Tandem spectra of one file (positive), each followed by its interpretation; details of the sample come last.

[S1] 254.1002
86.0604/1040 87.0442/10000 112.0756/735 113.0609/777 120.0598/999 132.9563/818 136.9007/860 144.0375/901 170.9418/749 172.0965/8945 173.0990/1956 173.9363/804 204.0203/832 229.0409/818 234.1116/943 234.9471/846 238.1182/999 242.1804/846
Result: The ion is C10H17NNaO5+. Another ion of the same compound would help confirm this. Confidence 0.93. Elutes at 3.0 min.
Peak assignments: m/z 172.0965 C8H14NO3+ (loss of C2H3NaO2) | m/z 112.0756 C6H10NO+ | m/z 87.0442 C4H7O2+ | m/z 86.0604 C4H8NO+

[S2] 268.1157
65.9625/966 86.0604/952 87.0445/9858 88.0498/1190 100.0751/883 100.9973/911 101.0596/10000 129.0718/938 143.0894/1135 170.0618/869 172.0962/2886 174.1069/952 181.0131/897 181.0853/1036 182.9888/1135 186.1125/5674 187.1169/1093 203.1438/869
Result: The ion is C11H19NNaO5+. Another ion of the same compound would help confirm this. Confidence 0.93. Elutes at 3.6 min.
Peak assignments: m/z 186.1125 C9H16NO3+ (loss of C2H3NaO2) | m/z 181.0853 C10H13O3+ (loss of CH6NNaO2) | m/z 172.0962 C8H14NO3+ (loss of C3H5NaO2) | m/z 101.0596 C5H9O2+ | m/z 100.0751 C5H10NO+ | m/z 87.0445 C4H7O2+ | m/z 86.0604 C4H8NO+

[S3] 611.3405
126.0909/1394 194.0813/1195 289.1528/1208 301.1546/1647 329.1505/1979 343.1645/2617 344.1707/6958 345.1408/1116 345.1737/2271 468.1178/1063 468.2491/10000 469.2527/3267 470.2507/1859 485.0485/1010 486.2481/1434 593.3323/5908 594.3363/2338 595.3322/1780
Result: C33H47N4O7+; most likely C33H46N4O7 as [M+H]+. No structure assigned. Class: Tetrapyrroles and derivatives. Confidence 0.93. Elutes at 4.2 min.
Peak assignments: m/z 593.3323 C33H45N4O6+ (loss of H2O) | m/z 486.2481 C27H36NO7+ | m/z 468.2491 C26H34N3O5+ | m/z 345.1408 C13H21N4O7+ | m/z 344.1707 C16H26NO7+ | m/z 343.1645 C19H23N2O4+ | m/z 329.1505 C18H21N2O4+ | m/z 301.1546 C17H21N2O3+ | m/z 194.0813 C10H12NO3+ | m/z 126.0909 C7H12NO+
Possible structures for C33H46N4O7 [M+H]+ (probability): CCC1C(C=C2NC(Cc3[nH]c(CC4NC(=O)C(C(C)O)=C4C)c(C)c3CCC(=O)O)=C(CCC(=O)O)C2C)NC(=O)C1C, p=0.06 | CC=C1C(O)NC(Cc2[nH]c(C=c3[nH]c(=C(O)C4NC(=O)C(C)C4CC)c(C)c3CCC(=O)O)c(CCC(=O)O)c2C)C1C, p=0.06 | other, p=0.88

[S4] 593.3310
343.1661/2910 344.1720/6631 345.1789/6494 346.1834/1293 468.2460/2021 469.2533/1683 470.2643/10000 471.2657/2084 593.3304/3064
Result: C33H45N4O6+; most likely C33H44N4O6 as [M+H]+. No structure assigned. Class: Tetrapyrroles and derivatives. Confidence 0.98. Elutes at 4.3 min.
Peak assignments: m/z 593.3304 precursor | m/z 470.2643 C26H36N3O5+ | m/z 344.1720 C19H24N2O4+• | m/z 343.1661 C19H23N2O4+
Possible structures for C33H44N4O6 [M+H]+ (probability): Urobilinogen, CCC1=C(C)C(Cc2[nH]c(Cc3[nH]c(CC4NC(=O)C(C)=C4CC)c(C)c3CCC(=O)O)c(CCC(=O)O)c2C)NC1=O, p=0.49 | CCC1=C(C)C(Cc2[nH]c(Cc3[nH]c(CC4NC(=O)C(CC)=C4C)c(C)c3CCC(=O)O)c(CCC(=O)O)c2C)NC1=O, p=0.03 | CCC=C(C)C(Cc1[nH]c(C=C2N=C(CC3NC(=O)C(C)=C3CC)C(C)=C2CCC(=O)O)c(CCC(=O)O)c1C)NC=O, p=0.03 | other, p=0.45

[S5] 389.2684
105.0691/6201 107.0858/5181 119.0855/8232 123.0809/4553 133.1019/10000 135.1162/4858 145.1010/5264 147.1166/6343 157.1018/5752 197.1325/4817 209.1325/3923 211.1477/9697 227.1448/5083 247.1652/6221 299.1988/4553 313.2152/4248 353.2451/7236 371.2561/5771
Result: The ion is C24H37O4+. Class: Steroids and steroid derivatives. Confidence 1.00. Elutes at 4.8 min.
Peak assignments: m/z 313.2152 C21H29O2+ (loss of C3H8O2) | m/z 211.1477 C16H19+ | m/z 209.1325 C16H17+ | m/z 197.1325 C15H17+ | m/z 157.1018 C12H13+ | m/z 147.1166 C11H15+ | m/z 145.1010 C11H13+ | m/z 135.1162 C10H15+ | m/z 133.1019 C10H13+ | m/z 123.0809 C8H11O+ | m/z 119.0855 C9H11+ | m/z 107.0858 C8H11+ | m/z 105.0691 C8H9+

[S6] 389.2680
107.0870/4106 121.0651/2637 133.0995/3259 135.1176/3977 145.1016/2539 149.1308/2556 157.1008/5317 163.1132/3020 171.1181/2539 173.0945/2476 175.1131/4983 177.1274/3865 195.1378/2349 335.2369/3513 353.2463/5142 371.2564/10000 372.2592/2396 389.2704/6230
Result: The ion is C24H37O4+. Confidence 0.99. Elutes at 5.4 min.
Peak assignments: m/z 389.2704 precursor | m/z 371.2564 C24H35O3+ (loss of H2O) | m/z 353.2463 C24H33O2+ (loss of 2 H2O) | m/z 335.2369 C24H31O+ (loss of 3 H2O) | m/z 195.1378 C12H19O2+ | m/z 177.1274 C12H17O+ | m/z 157.1008 C12H13+ | m/z 145.1016 C11H13+ | m/z 135.1176 C10H15+ | m/z 121.0651 C8H9O+

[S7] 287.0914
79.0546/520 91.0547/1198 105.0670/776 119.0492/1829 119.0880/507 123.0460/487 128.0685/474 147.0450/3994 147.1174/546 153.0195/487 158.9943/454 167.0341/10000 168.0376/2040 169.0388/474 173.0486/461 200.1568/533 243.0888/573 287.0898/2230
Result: The ion is C16H15O5+. Confidence 1.00. Elutes at 5.5 min.
Peak assignments: m/z 287.0898 precursor | m/z 167.0341 C8H7O4+ | m/z 147.0450 C9H7O2+ | m/z 119.0492 C8H7O+ | m/z 91.0547 C7H7+ | m/z 79.0546 C6H7+
Possible structures for C16H14O5 [M+H]+ (probability): Sakuranetin, COc1cc(O)c2c(c1)OC(c1ccc(O)cc1)CC2=O, p=0.18 | COc1cc(O)c2c(c1)OC(c1cccc(O)c1)CC2=O (in silico), p=0.05 | Poriol, Cc1c(O)cc2c(c1O)C(=O)CC(c1ccc(O)cc1)O2, p=0.04 | other, p=0.73

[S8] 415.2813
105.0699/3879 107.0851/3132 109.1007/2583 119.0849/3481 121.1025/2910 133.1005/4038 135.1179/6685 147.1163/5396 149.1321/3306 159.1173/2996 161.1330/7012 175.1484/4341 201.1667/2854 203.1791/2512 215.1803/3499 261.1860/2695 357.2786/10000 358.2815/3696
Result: The ion is C24H40NaO4+. Confidence 1.00. Elutes at 5.6 min.
Peak assignments: m/z 357.2786 C24H37O2+ (loss of H3NaO2) | m/z 261.1860 C17H25O2+ | m/z 215.1803 C16H23+ | m/z 203.1791 C15H23+ | m/z 175.1484 C13H19+ | m/z 161.1330 C12H17+ | m/z 159.1173 C12H15+ | m/z 149.1321 C11H17+ | m/z 147.1163 C11H15+ | m/z 135.1179 C10H15+ | m/z 133.1005 C10H13+ | m/z 119.0849 C9H11+ | m/z 109.1007 C8H13+ | m/z 107.0851 C8H11+ | m/z 105.0699 C8H9+

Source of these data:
Species: Rattus norvegicus
MS platform: maXis
Study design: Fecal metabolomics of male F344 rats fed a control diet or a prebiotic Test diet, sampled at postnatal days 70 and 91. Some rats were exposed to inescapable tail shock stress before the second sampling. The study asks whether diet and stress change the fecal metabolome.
Material: feces
Method: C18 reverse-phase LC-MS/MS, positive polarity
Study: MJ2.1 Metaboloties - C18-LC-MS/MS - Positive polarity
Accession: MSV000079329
